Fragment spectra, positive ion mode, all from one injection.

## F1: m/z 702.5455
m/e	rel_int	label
184.073	16	C5H15NO4P+
307.301	14
311.259	98	C19H35O3+
312.260	17
313.274	53	C19H37O3+
339.291	100
340.292	27
384.327	75	C26H42NO+
385.330	25
392.293	17	C20H43NO4P+
401.355	41
402.364	15
561.525	21	C37H69O3+
665.599	30
666.605	14
699.478	84
699.977	55
700.480	22
Result: Composition C39H77NO7P+; not identified further. Class: Glycerophospholipids. Estimated probability 1.00. It comes off at 9.6 min.

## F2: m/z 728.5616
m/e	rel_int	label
184.072	19	C5H15NO4P+
247.242	4
265.253	4
305.289	3
308.295	4
339.290	100	C21H39O3+
340.293	21
341.295	3
390.277	15
391.282	4
587.544	9
588.544	4
Result: Composition C41H79NO7P+; not identified further. Class: Glycerophospholipids. Estimated probability 0.99. It comes off at 9.6 min.

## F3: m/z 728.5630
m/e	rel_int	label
184.073	91	C5H15NO4P+
265.255	4
292.300	4	C20H38N+
305.284	4	C21H37O+
308.296	3
339.290	100	C21H39O3+
340.294	22
390.278	16
391.274	3
587.539	12	C39H71O3+
588.545	4
591.543	7	C35H76O4P+
Result: Composition C41H79NO7P+; not identified further. Class: Glycerophospholipids. Estimated probability 0.93. It comes off at 9.5 min.

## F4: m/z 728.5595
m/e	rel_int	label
111.119	4
135.116	3
165.165	3
184.073	89	C5H15NO4P+
185.078	3
265.256	6
292.301	5	C20H38N+
305.284	3
308.292	3
339.290	100	C21H39O3+
340.293	25
390.277	14
391.279	3
464.310	3
587.542	14	C39H71O3+
588.539	7
591.531	5	C38H71O4+
Result: Composition C41H79NO7P+; not identified further. Class: Glycerophospholipids. Estimated probability 0.99. It comes off at 9.5 min.

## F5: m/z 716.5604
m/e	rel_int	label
97.101	7	C7H13+
121.102	6	C9H13+
184.073	100	C5H15NO4P+
185.080	6	C9H13O4+
233.221	8
251.239	4
265.250	5	C18H33O+
294.286	6
308.294	6	C20H38NO+
323.261	7
325.276	21	C23H35N+•
326.271	6
390.277	5
575.542	65	C38H71O3+
576.541	17
577.519	39	C37H69O4+
578.523	6
713.445	5
Result: Composition C40H79NO7P+; not identified further. Class: Glycerophospholipids. Estimated probability 0.95. It comes off at 9.5 min.

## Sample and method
Source given for the study: food metagenome
Mass spectrometer: maXis
Setting: solid material, frozen
Extract: ethanol-water (19:1)
Method: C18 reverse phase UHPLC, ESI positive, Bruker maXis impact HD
Material: Beef_steaks_and_meat_raw
Study: GFOP - Food - Beverage - Data set 1
